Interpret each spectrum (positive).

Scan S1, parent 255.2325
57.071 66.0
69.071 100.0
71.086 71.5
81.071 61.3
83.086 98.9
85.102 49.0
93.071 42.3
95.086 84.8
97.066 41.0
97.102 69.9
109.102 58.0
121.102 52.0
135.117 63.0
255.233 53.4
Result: The ion is C16H31O2+. Observed at 18.7 min.
Peaks: m/z 255.233 C16H31O2+ precursor | m/z 135.117 C10H15+ | m/z 121.102 C9H13+ | m/z 109.102 C8H13+ | m/z 97.102 C7H13+ | m/z 97.066 C6H9O+ | m/z 95.086 C7H11+ | m/z 93.071 C7H9+ | m/z 85.102 C6H13+ | m/z 83.086 C6H11+ | m/z 81.071 C6H9+ | m/z 71.086 C5H11+ | m/z 69.071 C5H9+ | m/z 57.071 C4H9+

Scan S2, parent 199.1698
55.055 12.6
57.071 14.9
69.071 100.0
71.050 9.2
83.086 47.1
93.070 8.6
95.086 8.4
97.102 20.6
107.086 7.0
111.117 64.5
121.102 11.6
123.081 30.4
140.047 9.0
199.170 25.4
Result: Likely formula C12H22O2 ([M+H]+, ion C12H23O2+). Observed at 18.7 min.
Candidates for C12H22O2 [M+H]+, with the chance of each: 5-Dodecanolide, CCCCCCCC1CCCC(=O)O1 0.06 | oct-7-enyl 2-methylpropanoate, C=CCCCCCCOC(=O)C(C)C 0.04 | other 0.90
Peaks: m/z 199.170 C12H23O2+ precursor | m/z 121.102 C9H13+ loss of C3H10O2 | m/z 111.117 C8H15+ loss of C4H8O2 | m/z 107.086 C8H11+ loss of C4H12O2 | m/z 97.102 C7H13+ | m/z 95.086 C7H11+ | m/z 93.070 C7H9+ | m/z 83.086 C6H11+ | m/z 71.050 C4H7O+ | m/z 69.071 C5H9+ | m/z 57.071 C4H9+ | m/z 55.055 C4H7+

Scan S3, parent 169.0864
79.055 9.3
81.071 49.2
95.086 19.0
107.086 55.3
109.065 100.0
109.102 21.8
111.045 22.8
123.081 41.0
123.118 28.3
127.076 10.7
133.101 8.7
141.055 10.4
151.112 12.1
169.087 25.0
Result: The ion is C9H13O3+. Observed at 18.7 min.
Peaks: m/z 169.087 C9H13O3+ precursor | m/z 141.055 C7H9O3+ loss of C2H4 | m/z 127.076 C7H11O2+ loss of C2H2O | m/z 123.081 C8H11O+ loss of CH2O2 | m/z 111.045 C6H7O2+ loss of C3H6O | m/z 109.065 C7H9O+ loss of C2H4O2 | m/z 107.086 C8H11+ loss of CH2O3 | m/z 95.086 C7H11+ loss of C2H2O3 | m/z 81.071 C6H9+ loss of C3H4O3 | m/z 79.055 C6H7+ loss of C3H6O3

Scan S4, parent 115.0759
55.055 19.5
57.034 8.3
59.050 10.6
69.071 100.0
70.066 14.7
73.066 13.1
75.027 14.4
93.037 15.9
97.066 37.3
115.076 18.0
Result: Level 4: C6H10O2 | [M+H]+. Observed at 18.7 min.
Peaks: m/z 115.076 C6H11O2+ precursor | m/z 97.066 C6H9O+ loss of H2O | m/z 73.066 C4H9O+ loss of C2H2O | m/z 69.071 C5H9+ loss of CH2O2 | m/z 59.050 C3H7O+ loss of C3H4O | m/z 57.034 C3H5O+ loss of C3H6O | m/z 55.055 C4H7+ loss of C2H4O2

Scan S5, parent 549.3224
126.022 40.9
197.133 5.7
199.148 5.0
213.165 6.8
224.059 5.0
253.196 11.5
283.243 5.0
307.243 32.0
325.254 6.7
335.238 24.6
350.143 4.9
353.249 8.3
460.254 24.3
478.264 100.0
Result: Likely formula C26H45NO8S ([M+NH4]+, ion C26H49N2O8S+). Likely class: Steroids and steroid derivatives. Observed at 18.7 min.
Candidates for C26H45NO8S [M+NH4]+, with the chance of each: CC(CC(O)C(=O)NCCS(=O)(=O)O)C1CCC2C3C(O)CC4CC(O)CCC4(C)C3CC(O)C12C 0.27 | CC(CC(O)C(=O)NCCS(=O)(=O)O)C1CC(O)C2C3C(O)CC4CC(O)CCC4(C)C3CCC12C 0.06 | other 0.67
Peaks: m/z 478.264 C26H40NO5S+ loss of H9NO3 | m/z 460.254 C26H38NO4S+ loss of H11NO4 | m/z 325.254 C23H33O+ | m/z 283.243 C21H31+ | m/z 253.196 C19H25+ | m/z 224.059 C7H14NO5S+ | m/z 213.165 C16H21+ | m/z 199.148 C15H19+ | m/z 197.133 C15H17+ | m/z 126.022 C2H8NO3S+

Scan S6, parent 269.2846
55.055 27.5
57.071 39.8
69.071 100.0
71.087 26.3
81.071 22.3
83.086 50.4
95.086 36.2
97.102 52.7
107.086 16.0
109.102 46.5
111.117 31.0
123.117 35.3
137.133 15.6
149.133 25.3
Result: Likely formula C18H36O ([M+H]+, ion C18H37O+). Observed at 18.7 min.
Peaks: m/z 137.133 C10H17+ | m/z 123.117 C9H15+ | m/z 111.117 C8H15+ | m/z 109.102 C8H13+ | m/z 97.102 C7H13+ | m/z 95.086 C7H11+ | m/z 83.086 C6H11+ | m/z 81.071 C6H9+ | m/z 71.087 C5H11+ | m/z 69.071 C5H9+ | m/z 57.071 C4H9+ | m/z 55.055 C4H7+

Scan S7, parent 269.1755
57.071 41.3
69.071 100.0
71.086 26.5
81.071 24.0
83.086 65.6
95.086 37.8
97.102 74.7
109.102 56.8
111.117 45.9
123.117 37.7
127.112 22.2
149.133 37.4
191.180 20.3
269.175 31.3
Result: The ion is C15H25O4+. Observed at 18.7 min.
Peaks: m/z 269.175 C15H25O4+ precursor | m/z 191.180 C14H23+ loss of CH2O4 | m/z 149.133 C11H17+ | m/z 127.112 C8H15O+ | m/z 123.117 C9H15+ | m/z 111.117 C8H15+ | m/z 109.102 C8H13+ | m/z 97.102 C7H13+ | m/z 95.086 C7H11+ | m/z 83.086 C6H11+ | m/z 81.071 C6H9+ | m/z 71.086 C5H11+ | m/z 69.071 C5H9+ | m/z 57.071 C4H9+

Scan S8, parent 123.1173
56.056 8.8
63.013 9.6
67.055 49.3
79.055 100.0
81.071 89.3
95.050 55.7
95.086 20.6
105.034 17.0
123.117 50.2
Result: The ion is C9H15+. Observed at 18.7 min.
Peaks: m/z 123.117 C9H15+ precursor | m/z 95.086 C7H11+ loss of C2H4 | m/z 81.071 C6H9+ loss of C3H6 | m/z 79.055 C6H7+ loss of C3H8 | m/z 67.055 C5H7+ loss of C4H8

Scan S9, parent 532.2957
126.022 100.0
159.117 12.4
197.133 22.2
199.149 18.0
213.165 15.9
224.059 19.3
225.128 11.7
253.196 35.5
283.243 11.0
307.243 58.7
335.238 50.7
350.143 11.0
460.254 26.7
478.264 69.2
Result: Likely formula C26H45NO8S ([M+H]+, ion C26H46NO8S+). Likely class: Steroids and steroid derivatives. Observed at 18.8 min.
Candidates for C26H45NO8S [M+H]+, with the chance of each: CC(CC(O)C(=O)NCCS(=O)(=O)O)C1CCC2C3C(O)CC4CC(O)CCC4(C)C3CC(O)C12C 0.45 | CC(CC(O)C(=O)NCCS(=O)(=O)O)C1CC(O)C2C3C(O)CC4CC(O)CCC4(C)C3CCC12C 0.07 | other 0.48
Peaks: m/z 478.264 C26H40NO5S+ loss of 3 H2O | m/z 460.254 C26H38NO4S+ loss of H8O4 | m/z 335.238 C24H31O+ | m/z 307.243 C23H31+ | m/z 283.243 C21H31+ | m/z 253.196 C19H25+ | m/z 225.128 C16H17O+ | m/z 224.059 C7H14NO5S+ | m/z 213.165 C16H21+ | m/z 199.149 C15H19+ | m/z 197.133 C15H17+ | m/z 159.117 C12H15+ | m/z 126.022 C2H8NO3S+

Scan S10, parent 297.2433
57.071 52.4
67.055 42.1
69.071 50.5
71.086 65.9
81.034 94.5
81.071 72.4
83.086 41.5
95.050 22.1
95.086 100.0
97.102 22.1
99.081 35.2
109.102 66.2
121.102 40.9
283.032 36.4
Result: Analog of FA 16:1; mass difference +42.0106, +C2H2O. Formula C18H32O3, [M+H]+. The scaffold is a hypothesis. Observed at 18.8 min.
Peaks: m/z 121.102 C9H13+ | m/z 109.102 C8H13+ | m/z 99.081 C6H11O+ | m/z 97.102 C7H13+ | m/z 95.086 C7H11+ | m/z 95.050 C6H7O+ | m/z 83.086 C6H11+ | m/z 81.071 C6H9+ | m/z 71.086 C5H11+ | m/z 69.071 C5H9+ | m/z 67.055 C5H7+ | m/z 57.071 C4H9+

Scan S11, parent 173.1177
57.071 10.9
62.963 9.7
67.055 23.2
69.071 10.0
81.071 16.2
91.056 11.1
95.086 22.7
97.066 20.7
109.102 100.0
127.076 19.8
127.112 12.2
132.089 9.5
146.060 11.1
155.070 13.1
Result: The ion is C9H17O3+. Observed at 18.8 min.
Peaks: m/z 127.112 C8H15O+ loss of CH2O2 | m/z 127.076 C7H11O2+ loss of C2H6O | m/z 109.102 C8H13+ loss of CH2O2 + H2O | m/z 97.066 C6H9O+ loss of C3H8O2 | m/z 95.086 C7H11+ loss of C2H6O3 | m/z 91.056 C7H7+ loss of C2H10O3 | m/z 81.071 C6H9+ loss of C3H8O3 | m/z 69.071 C5H9+ | m/z 67.055 C5H7+ | m/z 57.071 C4H9+

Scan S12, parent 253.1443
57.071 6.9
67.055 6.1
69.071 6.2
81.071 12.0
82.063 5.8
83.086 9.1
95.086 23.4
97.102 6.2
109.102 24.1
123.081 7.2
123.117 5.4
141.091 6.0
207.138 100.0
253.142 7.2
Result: Likely formula C14H20O4 ([M+H]+, ion C14H21O4+). Observed at 18.8 min.
Candidates for C14H20O4 [M+H]+, with the chance of each: 5,7-dimethyladamantane-1,3-dicarboxylic acid, CC12CC3(C)CC(C(=O)O)(C1)CC(C(=O)O)(C2)C3 0.25 | bis[(E)-pent-2-enyl] (Z)-but-2-enedioate, CCC=CCOC(=O)C=CC(=O)OCC=CCC 0.11 | 4-deca-2,4-dienoxy-4-oxobut-2-enoic acid, CCCCCC=CC=CCOC(=O)C=CC(=O)O 0.05 | other 0.59
Peaks: m/z 253.142 C14H21O4+ precursor | m/z 207.138 C13H19O2+ loss of CH2O2 | m/z 141.091 C8H13O2+ | m/z 123.117 C9H15+ | m/z 123.081 C8H11O+ | m/z 109.102 C8H13+ | m/z 97.102 C7H13+ | m/z 95.086 C7H11+ | m/z 83.086 C6H11+ | m/z 81.071 C6H9+ | m/z 69.071 C5H9+ | m/z 67.055 C5H7+ | m/z 57.071 C4H9+

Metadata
Sample origin: Mus musculus
Acquired on: Q-Exactive
Study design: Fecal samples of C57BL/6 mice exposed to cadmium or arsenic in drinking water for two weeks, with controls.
This injection: medium: drinking water; method: nanoLC Q-Exactive positive DDA; material: feces; time: 2 weeks exposure; strain: C57BL/6
Dataset: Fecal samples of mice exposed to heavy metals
